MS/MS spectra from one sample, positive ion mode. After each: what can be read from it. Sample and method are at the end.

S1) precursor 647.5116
m/z: 184.073 ab: 346 ion: C5H15NO4P+
m/z: 569.414 ab: 17
m/z: 587.262 ab: 26
m/z: 587.293 ab: 26
m/z: 588.392 ab: 26
m/z: 603.245 ab: 17
m/z: 630.424 ab: 36
m/z: 647.510 ab: 999 ion: C35H72N2O6P+ precursor
Call: sphingomyelin; SM 30:1;O2; C35H71N2O6P; [M+H]+. It comes off at 254 s.

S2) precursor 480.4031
m/z: 177.092 ab: 125 ion: C11H13O2+
m/z: 181.077 ab: 41
m/z: 281.037 ab: 43
m/z: 307.305 ab: 47
m/z: 399.353 ab: 68
m/z: 417.364 ab: 121
m/z: 427.349 ab: 71
m/z: 445.365 ab: 656 ion: C29H49O3+ (loss of H2O + NH3)
m/z: 463.378 ab: 999 ion: C29H51O4+ (loss of NH3)
m/z: 480.406 ab: 170 ion: C29H54NO4+ precursor
Call: The ion is C29H54NO4+. (p = 1.00). It comes off at 322 s.

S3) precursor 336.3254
m/z: 55.058 ab: 36
m/z: 67.056 ab: 35
m/z: 69.073 ab: 61
m/z: 81.072 ab: 51
m/z: 83.088 ab: 58
m/z: 93.071 ab: 40
m/z: 95.086 ab: 79 ion: C7H11+
m/z: 121.101 ab: 42 ion: C9H13+
m/z: 123.116 ab: 46 ion: C9H15+
m/z: 135.117 ab: 32 ion: C10H15+
m/z: 147.119 ab: 34
m/z: 175.145 ab: 34
m/z: 226.217 ab: 31 ion: C14H28NO+ (loss of C8H14)
m/z: 240.236 ab: 31
m/z: 301.287 ab: 90 ion: C22H37+ (loss of H2O + NH3)
m/z: 319.300 ab: 484 ion: C22H39O+ (loss of NH3)
m/z: 319.325 ab: 29
m/z: 336.325 ab: 999 ion: C22H42NO+ precursor
Call: The ion is C22H42NO+. (p = 0.98). It comes off at 223 s.

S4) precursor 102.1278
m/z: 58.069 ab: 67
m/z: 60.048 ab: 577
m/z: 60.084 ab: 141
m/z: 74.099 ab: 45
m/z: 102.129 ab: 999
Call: Not annotated. It comes off at 206 s.

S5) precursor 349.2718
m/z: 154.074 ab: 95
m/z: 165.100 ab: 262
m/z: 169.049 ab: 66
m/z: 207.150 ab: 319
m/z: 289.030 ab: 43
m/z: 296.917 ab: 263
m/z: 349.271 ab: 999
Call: No confident match or formula. It comes off at 219 s.

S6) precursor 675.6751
m/z: 303.307 ab: 51 ion: C22H39+
m/z: 321.316 ab: 112 ion: C22H41O+
m/z: 338.342 ab: 999 ion: C22H44NO+
m/z: 675.676 ab: 430 ion: C44H87N2O2+ precursor
Call: The ion is C44H87N2O2+. Likely class: Fatty Acyls. (p = 0.98). It comes off at 264 s.

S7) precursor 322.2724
m/z: 67.061 ab: 45
m/z: 121.104 ab: 44
m/z: 133.104 ab: 70
m/z: 147.120 ab: 73
m/z: 161.136 ab: 92
m/z: 177.161 ab: 142
m/z: 181.122 ab: 63 ion: C11H17O2+ (loss of C9H19N)
m/z: 189.138 ab: 57
m/z: 221.132 ab: 51
m/z: 239.141 ab: 163
m/z: 249.190 ab: 73
m/z: 262.985 ab: 140
m/z: 269.224 ab: 45 ion: C20H29+ (loss of 2 H2O + NH3)
m/z: 280.171 ab: 46
m/z: 287.234 ab: 140
m/z: 294.213 ab: 47
m/z: 305.248 ab: 786 ion: C20H33O2+ (loss of NH3)
m/z: 322.273 ab: 999 ion: C20H36NO2+ precursor
Call: The ion is C20H36NO2+. (p = 0.99). It comes off at 134 s.

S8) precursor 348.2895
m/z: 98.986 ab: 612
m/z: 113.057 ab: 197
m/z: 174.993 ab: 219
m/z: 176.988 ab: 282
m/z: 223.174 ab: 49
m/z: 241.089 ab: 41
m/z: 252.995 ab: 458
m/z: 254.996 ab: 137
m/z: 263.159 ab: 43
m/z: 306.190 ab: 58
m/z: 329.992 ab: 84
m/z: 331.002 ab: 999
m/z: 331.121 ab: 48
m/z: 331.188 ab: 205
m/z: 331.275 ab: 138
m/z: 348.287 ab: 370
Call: Unassigned. It comes off at 166 s.

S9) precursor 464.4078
m/z: 165.091 ab: 103 ion: C10H13O2+
m/z: 429.372 ab: 999 ion: C29H49O2+ (loss of H2O + NH3)
m/z: 447.382 ab: 190 ion: C29H51O3+ (loss of NH3)
Call: The ion is C29H54NO3+. Likely class: Prenol lipids. (p = 0.99). It comes off at 322 s.

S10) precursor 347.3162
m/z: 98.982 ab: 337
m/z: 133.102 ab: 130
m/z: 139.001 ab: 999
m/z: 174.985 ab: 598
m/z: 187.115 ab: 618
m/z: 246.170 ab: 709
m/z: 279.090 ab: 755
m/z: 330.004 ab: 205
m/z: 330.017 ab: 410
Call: No confident match or formula. It comes off at 160 s.

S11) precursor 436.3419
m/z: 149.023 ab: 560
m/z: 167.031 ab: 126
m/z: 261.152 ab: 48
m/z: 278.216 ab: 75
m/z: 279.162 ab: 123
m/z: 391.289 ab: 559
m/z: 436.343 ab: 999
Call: No confident match or formula. It comes off at 240 s.

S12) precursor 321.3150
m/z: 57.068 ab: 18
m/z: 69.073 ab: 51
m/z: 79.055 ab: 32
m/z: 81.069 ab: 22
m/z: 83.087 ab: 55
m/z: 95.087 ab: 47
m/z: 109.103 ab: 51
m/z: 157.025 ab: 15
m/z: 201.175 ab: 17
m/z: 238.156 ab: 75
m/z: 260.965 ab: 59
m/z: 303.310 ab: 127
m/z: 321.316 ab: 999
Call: No confident match or formula. It comes off at 263 s.

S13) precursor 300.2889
m/z: 69.073 ab: 151
m/z: 81.076 ab: 52
m/z: 83.089 ab: 52
m/z: 88.116 ab: 81
m/z: 95.088 ab: 75
m/z: 133.086 ab: 66
m/z: 153.126 ab: 95
m/z: 187.000 ab: 105
m/z: 188.004 ab: 144
m/z: 240.020 ab: 59
m/z: 240.153 ab: 119
m/z: 244.070 ab: 135
m/z: 247.241 ab: 286 ion: C18H31+ (loss of 2 H2O + NH3)
m/z: 265.246 ab: 125
m/z: 265.260 ab: 125
m/z: 283.170 ab: 177
m/z: 283.227 ab: 48
m/z: 283.264 ab: 999 ion: C18H35O2+ (loss of NH3)
Call: The ion is C18H38NO2+. (p = 0.99). It comes off at 180 s.

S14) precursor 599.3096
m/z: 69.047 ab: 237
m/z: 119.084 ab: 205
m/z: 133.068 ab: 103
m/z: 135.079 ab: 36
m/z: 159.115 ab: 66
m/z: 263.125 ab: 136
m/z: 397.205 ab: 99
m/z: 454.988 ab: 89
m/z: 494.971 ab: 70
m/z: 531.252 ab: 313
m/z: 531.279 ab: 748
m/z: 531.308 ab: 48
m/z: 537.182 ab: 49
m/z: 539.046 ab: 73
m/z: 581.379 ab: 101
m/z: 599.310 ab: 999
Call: No annotation. It comes off at 164 s.

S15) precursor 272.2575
m/z: 69.074 ab: 79
m/z: 83.092 ab: 116
m/z: 95.087 ab: 62 ion: C7H11+ (loss of C9H23NO2)
m/z: 97.102 ab: 62 ion: C7H13+ (loss of C9H21NO2)
m/z: 100.108 ab: 95
m/z: 109.103 ab: 50
m/z: 149.129 ab: 116
m/z: 171.174 ab: 125 ion: C11H23O+ (loss of C5H11NO)
m/z: 177.167 ab: 169
m/z: 198.120 ab: 89
m/z: 198.153 ab: 134
m/z: 219.211 ab: 856 ion: C16H27+ (loss of 2 H2O + NH3)
m/z: 237.192 ab: 244
m/z: 237.215 ab: 502
m/z: 240.175 ab: 197
m/z: 255.159 ab: 203
m/z: 255.231 ab: 999 ion: C16H31O2+ (loss of NH3)
m/z: 272.259 ab: 209 ion: C16H34NO2+ precursor
Call: The ion is C16H34NO2+. (p = 0.99). It comes off at 142 s.
Structure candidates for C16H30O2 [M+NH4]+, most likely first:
- 5-Dodecyldihydro-2(3H)-furanone, CCCCCCCCCCCCC1CCC(=O)O1: 0.30
- 5-hexadecanolide, CCCCCCCCCCCC1CCCC(=O)O1: 0.10
- something else: 0.60

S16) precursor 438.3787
m/z: 89.061 ab: 102
m/z: 133.086 ab: 173
m/z: 195.125 ab: 56
m/z: 239.149 ab: 858 ion: C10H23O6+ (loss of C13H29N)
m/z: 421.352 ab: 529 ion: C23H49O6+ (loss of NH3)
m/z: 438.376 ab: 999 ion: C23H52NO6+ precursor
Call: Ion C23H52NO6+, likely [M+NH4]+ of C23H48O6; structure open. Likely class: Organooxygen compounds. (p = 0.98). It comes off at 123 s.
Structure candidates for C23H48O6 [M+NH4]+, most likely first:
- 2-[2-[2-[2-(2-tridecoxyethoxy)ethoxy]ethoxy]ethoxy]ethanol, CCCCCCCCCCCCCOCCOCCOCCOCCOCCO: 0.20
- CCCCCCCCCCCC(C)OCCOCCOCCOCCOCCO (in silico): 0.08
- CC(C)CC(C)CCCC(C)CCOCCOCCOCCOCCOCCO: 0.03
- something else: 0.69

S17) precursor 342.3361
m/z: 57.072 ab: 47
m/z: 69.071 ab: 51
m/z: 88.112 ab: 167 ion: C5H14N+
m/z: 97.067 ab: 46
m/z: 133.099 ab: 71
m/z: 157.120 ab: 58
m/z: 163.144 ab: 89
m/z: 185.159 ab: 42
m/z: 213.182 ab: 113
m/z: 222.069 ab: 92
m/z: 227.202 ab: 47
m/z: 255.235 ab: 74
m/z: 282.022 ab: 52
m/z: 289.291 ab: 79
m/z: 307.297 ab: 162 ion: C21H39O+ (loss of H2O + NH3)
m/z: 325.165 ab: 84
m/z: 325.251 ab: 84
m/z: 325.310 ab: 999 ion: C21H41O2+ (loss of NH3)
Call: The ion is C21H44NO2+. (p = 0.96). It comes off at 237 s.

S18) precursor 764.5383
m/z: 143.158 ab: 54
m/z: 575.505 ab: 999 ion: C37H67O4+ (loss of C3H12NO6P)
m/z: 579.532 ab: 66 ion: C37H71O4+ (loss of C3H8NO6P)
m/z: 747.500 ab: 55
m/z: 747.542 ab: 118
m/z: 764.545 ab: 300 ion: C40H79NO10P+ precursor
Call: Level 3: PG 34:2 | C40H75O10P | [M+NH4]+. Sum composition; the individual chains are not resolved. It comes off at 325 s.

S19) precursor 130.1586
m/z: 57.072 ab: 66
m/z: 67.057 ab: 12
m/z: 74.097 ab: 104 ion: C4H12N+ (loss of C4H8)
m/z: 86.095 ab: 41
m/z: 88.113 ab: 152 ion: C5H14N+ (loss of C3H6)
m/z: 130.160 ab: 999 ion: C8H20N+ precursor
Call: The ion is C8H20N+. (p = 1.00). It comes off at 105 s.

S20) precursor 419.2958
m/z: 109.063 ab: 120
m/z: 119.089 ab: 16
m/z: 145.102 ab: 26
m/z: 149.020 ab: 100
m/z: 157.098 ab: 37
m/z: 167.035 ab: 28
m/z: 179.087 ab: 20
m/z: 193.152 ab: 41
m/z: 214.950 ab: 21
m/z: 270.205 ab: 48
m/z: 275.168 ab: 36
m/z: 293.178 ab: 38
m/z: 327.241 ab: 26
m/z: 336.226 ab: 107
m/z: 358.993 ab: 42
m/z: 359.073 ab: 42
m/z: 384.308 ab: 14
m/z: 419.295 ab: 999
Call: No annotation. It comes off at 238 s.

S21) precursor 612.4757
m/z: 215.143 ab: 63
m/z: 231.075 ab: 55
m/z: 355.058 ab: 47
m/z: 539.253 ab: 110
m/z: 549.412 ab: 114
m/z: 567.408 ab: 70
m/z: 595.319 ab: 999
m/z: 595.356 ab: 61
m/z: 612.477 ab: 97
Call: No confident match or formula. It comes off at 259 s.

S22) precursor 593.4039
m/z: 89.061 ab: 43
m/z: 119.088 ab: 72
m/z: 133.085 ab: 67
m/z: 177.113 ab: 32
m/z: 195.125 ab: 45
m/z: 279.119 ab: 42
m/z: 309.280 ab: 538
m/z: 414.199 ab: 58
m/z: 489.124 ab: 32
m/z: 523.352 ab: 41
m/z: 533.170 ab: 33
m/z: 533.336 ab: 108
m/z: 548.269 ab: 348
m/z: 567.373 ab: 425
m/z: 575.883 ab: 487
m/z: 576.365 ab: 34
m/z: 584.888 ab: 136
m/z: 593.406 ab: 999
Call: Not annotated. It comes off at 86 s.

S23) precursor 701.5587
m/z: 184.074 ab: 279 ion: C5H15NO4P+
m/z: 643.289 ab: 176
m/z: 656.456 ab: 35
m/z: 701.557 ab: 999 ion: C39H78N2O6P+ precursor
Call: Fragments are those of a sphingomyelin. Mass fits SM 34:2;O2, C39H77N2O6P, as [M+H]+. It comes off at 318 s.

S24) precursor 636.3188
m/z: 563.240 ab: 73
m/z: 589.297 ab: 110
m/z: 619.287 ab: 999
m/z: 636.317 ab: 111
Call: No annotation. It comes off at 252 s.

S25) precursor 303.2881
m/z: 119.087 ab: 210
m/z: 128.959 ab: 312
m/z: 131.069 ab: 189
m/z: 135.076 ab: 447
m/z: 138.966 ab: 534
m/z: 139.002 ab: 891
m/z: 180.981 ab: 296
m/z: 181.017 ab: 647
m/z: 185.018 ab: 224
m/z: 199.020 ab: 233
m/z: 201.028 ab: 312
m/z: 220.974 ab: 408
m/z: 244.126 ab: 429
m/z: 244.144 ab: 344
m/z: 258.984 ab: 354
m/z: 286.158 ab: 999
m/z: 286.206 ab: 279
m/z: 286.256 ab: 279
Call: No confident match or formula. It comes off at 162 s.

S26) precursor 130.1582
m/z: 67.054 ab: 13
m/z: 74.098 ab: 21
m/z: 88.112 ab: 128 ion: C5H14N+ (loss of C3H6)
m/z: 130.160 ab: 999 ion: C8H20N+ precursor
Call: The ion is C8H20N+. (p = 1.00). It comes off at 160 s.

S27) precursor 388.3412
m/z: 101.060 ab: 130 ion: C5H9O2+
m/z: 111.044 ab: 163 ion: C6H7O2+
m/z: 129.054 ab: 510 ion: C6H9O3+
m/z: 147.064 ab: 152
m/z: 241.180 ab: 169
m/z: 259.192 ab: 253 ion: C14H27O4+ (loss of C8H19N)
m/z: 328.088 ab: 40
m/z: 371.225 ab: 57
m/z: 371.315 ab: 999 ion: C22H43O4+ (loss of NH3)
Call: The ion is C22H46NO4+. Likely class: Fatty Acyls. (p = 1.00). It comes off at 247 s.

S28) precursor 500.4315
m/z: 135.120 ab: 44
m/z: 201.149 ab: 44 ion: C11H21O3+
m/z: 229.179 ab: 276 ion: C13H25O3+
m/z: 257.210 ab: 430 ion: C15H29O3+
m/z: 283.225 ab: 278 ion: C17H31O3+
m/z: 301.212 ab: 43
m/z: 311.256 ab: 195 ion: C19H35O3+ (loss of C10H23NO2)
m/z: 339.291 ab: 148 ion: C21H39O3+ (loss of C8H19NO2)
m/z: 465.392 ab: 999 ion: C29H53O4+ (loss of H2O + NH3)
m/z: 483.402 ab: 117 ion: C29H55O5+ (loss of NH3)
m/z: 483.421 ab: 41
m/z: 500.433 ab: 475 ion: C29H58NO5+ precursor
Call: Level 3: DG 26:1 | C29H54O5 | [M+NH4]+. Sum composition; the individual chains are not resolved. It comes off at 324 s.

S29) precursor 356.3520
m/z: 57.078 ab: 46
m/z: 95.089 ab: 47
m/z: 121.101 ab: 64 ion: C9H13+
m/z: 135.119 ab: 90
m/z: 149.132 ab: 74 ion: C11H17+
m/z: 163.153 ab: 72
m/z: 181.156 ab: 41
m/z: 219.218 ab: 75
m/z: 227.126 ab: 55
m/z: 249.187 ab: 48
m/z: 253.148 ab: 90
m/z: 303.306 ab: 81 ion: C22H39+ (loss of 2 H2O + NH3)
m/z: 311.165 ab: 43
m/z: 311.195 ab: 43
m/z: 321.312 ab: 354
m/z: 339.253 ab: 45
m/z: 339.327 ab: 999 ion: C22H43O2+ (loss of NH3)
m/z: 356.353 ab: 97 ion: C22H46NO2+ precursor
Call: The ion is C22H46NO2+. (p = 1.00). It comes off at 294 s.

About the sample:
Species: Homo sapiens
Sample metadata: treatment: vehicle control (untreated); method: positive ion mode; material: white adipose tissue
Dataset: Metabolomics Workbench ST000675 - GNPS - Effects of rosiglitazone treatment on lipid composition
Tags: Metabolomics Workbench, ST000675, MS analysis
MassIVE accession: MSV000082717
